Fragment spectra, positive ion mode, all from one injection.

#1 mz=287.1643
{"Mz": [287.165, 269.154, 241.159, 227.143, 157.102, 203.106, 171.117, 229.122, 231.102, 185.133, 145.102, 223.147, 187.112, 83.050, 97.066, 161.096, 109.065, 105.070, 185.097, 199.112, 209.133, 119.086], "relInt": [999, 334, 332, 264, 184, 181, 171, 166, 165, 161, 159, 153, 151, 136, 135, 133, 132, 131, 130, 129, 127, 126], "ann": ["precursor", "C18H21O2+ (H2O lost)", "C17H21O+ (CH2O2 lost)", "", "C12H13+", "", "C13H15+", "", "C14H15O3+ (C4H8 lost)", "C14H17+", "", "", "C13H15O+", "C5H7O+", "C6H9O+", "", "C7H9O+", "C8H9+", "C13H13O+", "C14H15O+ (C4H8O2 lost)", "C16H17+ (C2H6O3 lost)", "C9H11+"]}
Annotation?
Ion formula C18H23O3+; adduct and structure open. It comes off at 9.1 min.

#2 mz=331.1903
{"Mz": [331.191, 313.180, 313.144, 285.186, 119.086, 107.086, 81.071, 161.096, 133.101, 229.122, 157.101, 285.149, 95.050, 253.122, 145.102, 271.135, 121.102, 271.168, 229.087, 171.117, 295.169, 95.086], "relInt": [999, 475, 345, 269, 234, 212, 211, 205, 200, 196, 195, 193, 190, 184, 181, 175, 175, 174, 173, 171, 168, 163], "ann": ["precursor", "C20H25O3+ (H2O lost)", "", "C19H25O2+ (CH2O2 lost)", "C9H11+", "C8H11+", "C6H9+", "C11H13O+", "", "", "C12H13+", "C18H21O3+ (C2H6O lost)", "C6H7O+", "C17H17O2+ (C3H10O2 lost)", "", "", "C9H13+", "", "C14H13O3+", "C13H15+", "", "C7H11+"]}
Best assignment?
Ion formula C20H27O4+; adduct and structure open. It comes off at 9.0 min.

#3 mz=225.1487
{"Mz": [225.148, 189.128, 174.104, 133.101, 161.133, 149.096, 119.086, 147.117, 171.117, 147.081, 187.112, 159.080, 121.102, 83.050, 209.117, 105.070, 161.096, 165.091, 156.093, 81.070, 169.086, 109.101], "relInt": [999, 630, 273, 225, 141, 117, 92, 70, 63, 51, 49, 48, 43, 43, 41, 40, 37, 30, 29, 29, 28, 28], "ann": ["precursor", "C13H17O+ (2 H2O lost)", "C12H14O+•", "", "C12H17+ (CH2O2 + H2O lost)", "C10H13O+ (C3H8O2 lost)", "C9H11+", "C11H15+ (C2H6O3 lost)", "C13H15+ (3 H2O lost)", "C10H11O+ (C3H10O2 lost)", "", "", "C9H13+", "C5H7O+", "", "C8H9+", "C11H13O+ (C2H8O2 lost)", "C10H13O2+ (C3H8O lost)", "", "C6H9+", "C9H13O3+ (C4H8 lost)", "C8H13+"]}
Best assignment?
Ion formula C13H21O3+; adduct and structure open. It comes off at 9.1 min.

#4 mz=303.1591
{"Mz": [303.159, 285.149, 257.154, 285.185, 219.102, 107.086, 239.142, 119.086, 243.136, 157.101, 197.133, 145.101, 199.112, 201.091, 171.117, 187.112, 93.070, 149.096, 267.138, 215.143, 143.086, 105.070], "relInt": [999, 348, 278, 169, 161, 155, 148, 145, 144, 142, 133, 120, 115, 114, 113, 106, 104, 101, 100, 98, 97, 96], "ann": ["precursor", "C18H21O3+ (H2O lost)", "C17H21O2+ (CH2O2 lost)", "", "C13H15O3+ (C5H8O lost)", "C8H11+", "", "C9H11+", "", "C12H13+", "C15H17+", "", "C14H15O+", "", "C13H15+", "C13H15O+", "C7H9+", "C10H13O+", "", "", "C11H11+", "C8H9+"]}
Which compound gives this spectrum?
Ion formula C18H23O4+; adduct and structure open. It comes off at 8.7 min.

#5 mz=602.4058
{"Mz": [602.406, 100.076, 118.087, 123.044, 81.071, 93.070, 101.060, 107.086, 82.066, 95.086, 83.050, 121.101, 133.102, 105.070, 109.102, 119.086, 147.117, 135.117, 584.397, 79.055, 91.055, 145.101], "relInt": [999, 933, 418, 224, 108, 93, 89, 86, 85, 80, 79, 76, 61, 59, 58, 57, 52, 49, 49, 47, 46, 45], "ann": ["precursor", "C5H10NO+", "C5H12NO2+", "C7H7O2+", "C6H9+", "C7H9+", "C5H9O2+", "C8H11+", "C5H8N+", "C7H11+", "C5H7O+", "C9H13+", "", "C8H9+", "C8H13+", "C9H11+", "C11H15+", "C10H15+", "C35H54NO6+ (H2O lost)", "C6H7+", "C7H7+", ""]}
Identity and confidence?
Ion formula probably C35H56NO7+. It comes off at 9.1 min.

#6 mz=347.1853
{"Mz": [347.185, 329.175, 311.164, 283.170, 157.101, 189.092, 145.101, 161.097, 287.165, 119.086, 81.071, 107.086, 121.101, 301.181, 105.070, 159.117, 93.070, 149.096, 133.101, 269.155, 171.117, 199.112], "relInt": [999, 469, 315, 287, 254, 232, 220, 215, 215, 212, 212, 206, 203, 195, 191, 191, 189, 185, 183, 183, 179, 171], "ann": ["precursor", "C20H25O4+ (H2O lost)", "", "C19H23O2+ (CH2O2 + H2O lost)", "C12H13+", "C12H13O2+", "", "C11H13O+", "C18H23O3+ (C2H4O2 lost)", "C9H11+", "C6H9+", "C8H11+", "C9H13+", "C19H25O3+ (CH2O2 lost)", "C8H9+", "C12H15+", "C7H9+", "C10H13O+", "", "C18H21O2+ (C2H6O3 lost)", "C13H15+", "C14H15O+"]}
Best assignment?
Ion formula C20H27O5+; adduct and structure open. It comes off at 8.8 min.

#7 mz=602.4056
{"Mz": [602.408, 100.076, 118.087, 123.044, 81.071, 184.074, 104.108, 107.086, 121.101, 95.086, 93.071, 105.070, 133.102, 101.061, 83.050, 109.102, 584.396, 147.118, 119.086, 145.102, 79.055, 91.055], "relInt": [999, 872, 388, 201, 122, 122, 98, 93, 91, 88, 88, 84, 72, 59, 59, 59, 57, 57, 55, 54, 51, 49], "ann": ["precursor", "C5H10NO+", "C5H12NO2+", "C7H7O2+", "C6H9+", "C9H12O4+•", "C5H14NO+", "C8H11+", "C9H13+", "C7H11+", "C7H9+", "C8H9+", "", "C5H9O2+", "C5H7O+", "C8H13+", "C35H54NO6+ (H2O lost)", "C11H15+", "C9H11+", "", "C6H7+", "C7H7+"]}
What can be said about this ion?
Ion formula probably C35H56NO7+. It comes off at 8.8 min.

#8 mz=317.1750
{"Mz": [317.175, 299.165, 271.170, 171.117, 299.200, 145.101, 105.070, 253.159, 93.071, 121.102, 183.116, 211.112, 159.117, 107.086, 229.123, 161.096, 157.102, 81.071, 119.086, 133.102, 257.154, 211.149], "relInt": [999, 420, 394, 196, 195, 192, 183, 180, 178, 172, 167, 164, 154, 152, 151, 146, 145, 144, 143, 142, 141, 138], "ann": ["precursor", "C19H23O3+ (H2O lost)", "C18H23O2+ (CH2O2 lost)", "C13H15+", "", "", "C8H9+", "C18H21O+ (CH2O2 + H2O lost)", "C7H9+", "C9H13+", "", "C15H15O+", "C12H15+", "C8H11+", "C15H17O2+ (C4H8O2 lost)", "C11H13O+", "C12H13+", "C6H9+", "C9H11+", "", "C17H21O2+ (C2H4O2 lost)", "C16H19+"]}
What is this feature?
Ion formula C19H25O4+; adduct and structure open. It comes off at 9.1 min.
Candidates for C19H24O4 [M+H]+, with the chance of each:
  C=C(C)C1CCC2=CC(CC(C)(O)Cc3ccc(o3)C1)OC2=O 0.06
  CC12CCC3C(CC(=O)C45OC4C(=O)CCC35C)C1CCC2=O 0.06
  CC1=C2C=C3CCC4C(C)(C)OC(=O)CC4(C)C3CC2OC1=O 0.05
  CC12CCC3C(C(=O)C4OC45C(=O)CCCC35C)C1CCC2=O 0.04
  other 0.79

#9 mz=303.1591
{"Mz": [137.096, 303.160, 137.060, 165.055, 285.149, 219.102, 257.154, 109.065, 149.060, 285.185, 95.050, 109.102, 119.086, 123.081, 201.128, 243.138, 83.050, 107.086, 95.086, 145.101, 173.096, 157.101], "relInt": [999, 937, 751, 634, 266, 241, 222, 196, 183, 175, 165, 163, 159, 139, 128, 127, 127, 126, 125, 124, 122, 121], "ann": ["C9H13O+", "precursor", "C8H9O2+", "C9H9O3+", "C18H21O3+ (H2O lost)", "C13H15O3+ (C5H8O lost)", "C17H21O2+ (CH2O2 lost)", "C7H9O+", "C9H9O2+", "", "C6H7O+", "C8H13+", "C9H11+", "C8H11O+", "C14H17O+", "C16H19O2+ (C2H4O2 lost)", "C5H7O+", "C8H11+", "C7H11+", "", "C12H13O+", "C12H13+"]}
What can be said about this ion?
Ion formula C18H23O4+; adduct and structure open. It comes off at 9.2 min.

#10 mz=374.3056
{"Mz": [107.086, 339.269, 145.101, 131.086, 91.055, 95.086, 93.070, 105.070, 133.101, 79.055, 119.086, 81.071, 143.086, 121.102, 159.117, 147.117, 185.133, 171.117, 321.258, 157.101, 117.070, 169.101], "relInt": [999, 528, 365, 358, 350, 319, 309, 293, 266, 253, 248, 235, 206, 193, 191, 184, 183, 179, 168, 163, 134, 129], "ann": ["C8H11+", "C24H35O+ (H2O + NH3 lost)", "", "C10H11+", "C7H7+", "C7H11+", "C7H9+", "C8H9+", "", "C6H7+", "C9H11+", "C6H9+", "C11H11+", "C9H13+", "C12H15+", "C11H15+", "C14H17+", "C13H15+", "", "C12H13+", "C9H9+", "C13H13+"]}
Which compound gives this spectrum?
Ion formula C24H40NO2+; adduct and structure open. It comes off at 8.8 min.

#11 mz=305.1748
{"Mz": [305.175, 287.165, 259.170, 241.159, 121.102, 245.154, 109.065, 121.065, 171.117, 81.071, 107.086, 157.101, 269.154, 287.201, 173.133, 93.070, 159.117, 95.086, 145.101, 109.102, 185.096, 187.112], "relInt": [999, 778, 481, 462, 430, 421, 393, 374, 296, 292, 282, 251, 222, 220, 220, 215, 212, 211, 208, 195, 194, 192], "ann": ["precursor", "C18H23O3+ (H2O lost)", "C17H23O2+ (CH2O2 lost)", "C17H21O+ (CH2O2 + H2O lost)", "C9H13+", "C16H21O2+ (C2H4O2 lost)", "C7H9O+", "C8H9O+", "C13H15+", "C6H9+", "C8H11+", "C12H13+", "C18H21O2+ (2 H2O lost)", "", "C13H17+", "C7H9+", "C12H15+", "C7H11+", "", "C8H13+", "C13H13O+", "C13H15O+"]}
Best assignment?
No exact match. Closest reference: 12,15-dihydroxy-7-methyl-8-oxabicyclo[11.3.0]hexadeca-2,10-dien-9-one, CC1CCCC=CC2CC(O)CC2C(O)C=CC(=O)O1 ([M+H-H2O]+ 263.1642), shifted by +42.0106 (+C2H2O). That gives C18H25O4+. The formula is firmer than the structure. It comes off at 9.1 min.

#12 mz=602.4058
{"Mz": [602.407, 100.076, 118.087, 104.108, 184.074, 123.044, 121.102, 95.086, 93.071, 107.086, 79.055, 81.071, 83.050, 133.102, 109.102, 131.085, 82.066, 159.117, 123.081, 119.086, 105.070, 145.101], "relInt": [999, 771, 385, 300, 225, 171, 130, 122, 117, 102, 101, 97, 96, 90, 85, 85, 77, 76, 76, 71, 71, 69], "ann": ["precursor", "C5H10NO+", "C5H12NO2+", "C5H14NO+", "C9H12O4+•", "C7H7O2+", "C9H13+", "C7H11+", "C7H9+", "C8H11+", "C6H7+", "C6H9+", "C5H7O+", "", "C8H13+", "C10H11+", "C5H8N+", "C12H15+", "C8H11O+", "C9H11+", "C8H9+", ""]}
Annotation?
Ion formula probably C35H56NO7+. It comes off at 9.0 min.

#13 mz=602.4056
{"Mz": [602.406, 100.076, 118.087, 123.044, 104.108, 184.074, 95.086, 81.071, 93.071, 107.086, 101.060, 105.071, 121.102, 169.050, 119.086, 83.050, 133.102, 79.055, 91.055, 82.066, 147.118, 135.117], "relInt": [999, 858, 495, 228, 165, 145, 116, 105, 103, 98, 76, 74, 73, 70, 70, 68, 63, 58, 58, 57, 53, 50], "ann": ["precursor", "C5H10NO+", "C5H12NO2+", "C7H7O2+", "C5H14NO+", "C9H12O4+•", "C7H11+", "C6H9+", "C7H9+", "C8H11+", "C5H9O2+", "C8H9+", "C9H13+", "C8H9O4+", "C9H11+", "C5H7O+", "", "C6H7+", "C7H7+", "C5H8N+", "C11H15+", "C10H15+"]}
What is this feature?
Ion formula probably C35H56NO7+. It comes off at 8.9 min.

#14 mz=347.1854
{"Mz": [347.185, 283.170, 329.175, 157.101, 311.164, 91.055, 173.132, 107.086, 301.180, 121.102, 145.101, 269.154, 228.204, 105.070, 171.117, 133.101, 119.086, 329.212, 159.117, 123.081, 131.086, 175.113], "relInt": [999, 685, 654, 577, 570, 525, 467, 467, 465, 445, 445, 413, 375, 356, 350, 334, 319, 316, 309, 305, 293, 282], "ann": ["precursor", "C19H23O2+ (CH2O2 + H2O lost)", "", "C12H13+", "", "C7H7+", "C13H17+", "C8H11+", "C19H25O3+ (CH2O2 lost)", "C9H13+", "", "C18H21O2+ (C2H6O3 lost)", "", "C8H9+", "C13H15+", "", "C9H11+", "", "C12H15+", "C8H11O+", "C10H11+", "C12H15O+"]}
What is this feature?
Ion formula C20H27O5+; adduct and structure open. It comes off at 9.3 min.

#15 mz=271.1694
{"Mz": [271.170, 215.107, 161.060, 187.112, 173.096, 211.148, 169.101, 225.128, 253.124, 145.101, 211.112, 119.086, 253.161, 157.101, 171.117, 229.123, 155.086, 107.086, 133.102, 197.133, 143.086, 183.118], "relInt": [999, 435, 195, 180, 148, 128, 97, 95, 88, 86, 86, 83, 79, 78, 77, 67, 62, 62, 61, 59, 59, 58], "ann": ["precursor", "C14H15O2+ (C4H8 lost)", "C10H9O2+", "C13H15O+ (C5H8O lost)", "C12H13O+ (C6H10O lost)", "C16H19+ (C2H4O2 lost)", "C13H13+", "C16H17O+ (C2H6O lost)", "", "", "C15H15O+ (C3H8O lost)", "C9H11+", "", "C12H13+", "C13H15+", "C15H17O2+ (C3H6 lost)", "C12H11+", "C8H11+", "", "C15H17+ (C3H6O2 lost)", "C11H11+", "C14H15+ (C4H8O2 lost)"]}
Identity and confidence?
Ion formula C18H23O2+; adduct and structure open. It comes off at 8.8 min.

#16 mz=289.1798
{"Mz": [289.180, 271.170, 215.107, 187.112, 173.096, 243.139, 271.134, 229.159, 107.086, 149.060, 145.101, 243.175, 109.065, 157.101, 159.117, 161.060, 171.117, 105.070, 229.123, 121.101, 123.081, 183.117], "relInt": [999, 538, 483, 437, 372, 284, 258, 255, 253, 231, 230, 224, 207, 192, 180, 179, 175, 174, 165, 164, 161, 161], "ann": ["precursor", "C18H23O2+ (H2O lost)", "C14H15O2+ (C4H10O lost)", "C13H15O+", "C12H13O+", "C16H19O2+ (C2H6O lost)", "", "C16H21O+ (C2H4O2 lost)", "C8H11+", "C9H9O2+", "", "C17H23O+ (CH2O2 lost)", "C7H9O+", "C12H13+", "C12H15+", "C10H9O2+", "C13H15+", "C8H9+", "C15H17O2+ (C3H8O lost)", "C9H13+", "C8H11O+", "C14H15+"]}
Best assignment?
Ion formula C18H25O3+; adduct and structure open. It comes off at 8.8 min.

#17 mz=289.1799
{"Mz": [289.181, 271.170, 187.112, 109.065, 243.175, 229.159, 271.134, 229.122, 243.138, 151.075, 119.086, 145.101, 109.102, 201.128, 135.081, 189.127, 173.096, 171.117, 95.086, 107.086, 157.101, 185.132], "relInt": [999, 509, 255, 226, 218, 209, 203, 201, 198, 194, 185, 181, 172, 163, 162, 159, 158, 155, 152, 150, 149, 144], "ann": ["precursor", "C18H23O2+ (H2O lost)", "C13H15O+", "C7H9O+", "C17H23O+ (CH2O2 lost)", "", "", "C15H17O2+ (C3H8O lost)", "C16H19O2+ (C2H6O lost)", "C9H11O2+", "C9H11+", "", "C8H13+", "C14H17O+ (C4H8O2 lost)", "C9H11O+", "C13H17O+", "C12H13O+", "C13H15+", "C7H11+", "C8H11+", "C12H13+", "C14H17+"]}
What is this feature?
Ion formula C18H25O3+; adduct and structure open. It comes off at 9.0 min.

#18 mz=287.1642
{"Mz": [287.164, 191.107, 269.154, 173.096, 227.144, 241.159, 145.101, 159.117, 269.190, 185.132, 157.102, 199.148, 183.117, 107.086, 105.071, 227.108, 269.097, 241.124, 187.112, 161.097, 131.085, 185.096], "relInt": [999, 483, 397, 309, 299, 248, 222, 172, 166, 164, 160, 160, 158, 157, 150, 147, 145, 141, 139, 139, 137, 133], "ann": ["precursor", "C12H15O2+ (C6H8O lost)", "C18H21O2+ (H2O lost)", "C12H13O+", "C16H19O+ (C2H4O2 lost)", "C17H21O+ (CH2O2 lost)", "", "C12H15+", "", "", "C12H13+", "C15H19+ (C3H4O3 lost)", "C14H15+", "C8H11+", "C8H9+", "C15H15O2+ (C3H8O lost)", "", "C16H17O2+ (C2H6O lost)", "C13H15O+", "C11H13O+", "", "C13H13O+"]}
Which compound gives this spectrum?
Ion formula C18H23O3+; adduct and structure open. It comes off at 8.9 min.

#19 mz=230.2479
{"Mz": [212.237, 230.248, 83.086, 97.102], "relInt": [999, 127, 113, 80], "ann": ["C14H30N+ (H2O lost)", "precursor", "C6H11+", "C7H13+"]}
Annotation?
Likely formula C14H31NO ([M+H]+, ion C14H32NO+). It comes off at 9.1 min.

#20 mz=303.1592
{"Mz": [303.159, 257.154, 285.149, 243.138, 197.133, 285.185, 119.086, 133.101, 239.143, 171.117, 159.117, 157.102, 145.101, 93.070, 81.071, 131.086, 107.086, 135.081, 225.128, 173.097, 211.149, 149.096], "relInt": [999, 479, 391, 309, 304, 280, 240, 240, 239, 223, 217, 214, 211, 199, 197, 195, 182, 178, 175, 173, 171, 167], "ann": ["precursor", "C17H21O2+ (CH2O2 lost)", "C18H21O3+ (H2O lost)", "C16H19O2+ (C2H4O2 lost)", "C15H17+", "", "C9H11+", "", "", "C13H15+", "C12H15+", "C12H13+", "", "C7H9+", "C6H9+", "C10H11+", "C8H11+", "C9H11O+", "C16H17O+ (C2H6O3 lost)", "C12H13O+", "C16H19+ (C2H4O4 lost)", "C10H13O+"]}
Best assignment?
Ion formula C18H23O4+; adduct and structure open. It comes off at 9.0 min.

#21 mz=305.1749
{"Mz": [305.175, 259.170, 287.165, 107.086, 109.065, 157.101, 145.101, 179.071, 241.158, 119.086, 245.153, 151.075, 95.086, 121.102, 81.071, 151.112, 133.102, 227.142, 159.117, 269.154, 105.070, 213.163], "relInt": [999, 582, 579, 298, 265, 244, 243, 238, 236, 232, 225, 218, 199, 198, 195, 186, 184, 182, 181, 175, 172, 166], "ann": ["precursor", "C17H23O2+ (CH2O2 lost)", "C18H23O3+ (H2O lost)", "C8H11+", "C7H9O+", "C12H13+", "", "C10H11O3+", "", "C9H11+", "", "C9H11O2+", "C7H11+", "C9H13+", "C6H9+", "C10H15O+", "", "", "C12H15+", "C18H21O2+ (2 H2O lost)", "C8H9+", ""]}
Annotation?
Ion formula C18H25O4+; adduct and structure open. It comes off at 9.0 min.

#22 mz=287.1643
{"Mz": [149.060, 287.164, 83.050, 245.154, 137.096, 203.107, 269.154, 231.102, 227.143, 205.122, 157.101, 189.091, 241.159, 177.091, 161.096, 175.112, 119.086, 145.101, 107.050, 105.070, 93.070, 151.075], "relInt": [999, 956, 510, 259, 236, 192, 183, 102, 96, 87, 86, 85, 84, 79, 73, 64, 63, 63, 62, 62, 60, 60], "ann": ["C9H9O2+", "precursor", "C5H7O+", "C16H21O2+ (C2H2O lost)", "C9H13O+", "C13H15O2+ (C5H8O lost)", "", "C14H15O3+ (C4H8 lost)", "", "C13H17O2+ (C5H6O lost)", "C12H13+", "C12H13O2+ (C6H10O lost)", "C17H21O+ (CH2O2 lost)", "C11H13O2+", "C11H13O+", "C12H15O+", "C9H11+", "", "C7H7O+", "C8H9+", "C7H9+", "C9H11O2+"]}
What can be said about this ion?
Ion formula C18H23O3+; adduct and structure open. It comes off at 9.2 min.

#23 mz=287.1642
{"Mz": [287.164, 269.154, 227.143, 95.050, 241.159, 171.081, 157.102, 145.101, 185.133, 119.086, 133.101, 227.106, 199.148, 269.126, 269.190, 171.117, 175.112, 81.070, 95.086, 183.117, 226.121, 105.071], "relInt": [999, 322, 268, 236, 226, 195, 164, 159, 158, 153, 150, 150, 143, 142, 141, 131, 126, 123, 120, 120, 119, 116], "ann": ["precursor", "C18H21O2+ (H2O lost)", "C16H19O+ (C2H4O2 lost)", "C6H7O+", "C17H21O+ (CH2O2 lost)", "C12H11O+", "C12H13+", "", "C14H17+", "C9H11+", "", "", "C15H19+ (C3H4O3 lost)", "", "", "C13H15+", "C12H15O+", "C6H9+", "C7H11+", "C14H15+", "", "C8H9+"]}
Identity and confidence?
Ion formula C18H23O3+; adduct and structure open. It comes off at 9.0 min.

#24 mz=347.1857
{"Mz": [347.185, 255.175, 283.170, 301.180, 183.117, 159.117, 329.175, 171.117, 199.112, 239.179, 187.112, 157.102, 213.128, 185.097, 81.071, 311.165, 231.102, 119.086, 237.164, 131.086, 121.101, 257.190], "relInt": [999, 633, 593, 523, 402, 352, 337, 241, 231, 228, 227, 212, 206, 205, 194, 194, 189, 182, 180, 175, 173, 173], "ann": ["precursor", "C18H23O+ (C2H4O4 lost)", "C19H23O2+ (CH2O2 + H2O lost)", "", "C14H15+", "C12H15+", "C20H25O4+ (H2O lost)", "C13H15+", "C14H15O+", "", "C13H15O+", "C12H13+", "C15H17O+", "C13H13O+", "C6H9+", "C20H23O3+ (2 H2O lost)", "C14H15O3+", "C9H11+", "C18H21+", "C10H11+", "C9H13+", "C18H25O+ (C2H2O4 lost)"]}
Best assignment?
Ion formula C20H27O5+; adduct and structure open. It comes off at 9.1 min.

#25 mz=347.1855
{"Mz": [347.185, 329.176, 283.170, 329.138, 311.165, 301.181, 109.065, 171.117, 107.086, 287.165, 133.101, 301.144, 105.070, 81.071, 95.086, 93.071, 269.154, 157.101, 145.101, 119.086, 165.091, 203.107], "relInt": [999, 564, 379, 348, 298, 282, 271, 269, 257, 248, 242, 233, 230, 227, 226, 225, 205, 201, 199, 189, 189, 188], "ann": ["precursor", "C20H25O4+ (H2O lost)", "C19H23O2+ (CH2O2 + H2O lost)", "", "C20H23O3+ (2 H2O lost)", "C19H25O3+ (CH2O2 lost)", "C7H9O+", "C13H15+", "C8H11+", "C18H23O3+ (C2H4O2 lost)", "", "C18H21O4+ (C2H6O lost)", "C8H9+", "C6H9+", "C7H11+", "C7H9+", "C18H21O2+ (C2H6O3 lost)", "C12H13+", "", "C9H11+", "C10H13O2+", "C13H15O2+"]}
What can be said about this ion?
Ion formula C20H27O5+; adduct and structure open. It comes off at 8.7 min.

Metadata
Source given for the study: environmental samples
Mass spectrometer: Q Exactive
Preparation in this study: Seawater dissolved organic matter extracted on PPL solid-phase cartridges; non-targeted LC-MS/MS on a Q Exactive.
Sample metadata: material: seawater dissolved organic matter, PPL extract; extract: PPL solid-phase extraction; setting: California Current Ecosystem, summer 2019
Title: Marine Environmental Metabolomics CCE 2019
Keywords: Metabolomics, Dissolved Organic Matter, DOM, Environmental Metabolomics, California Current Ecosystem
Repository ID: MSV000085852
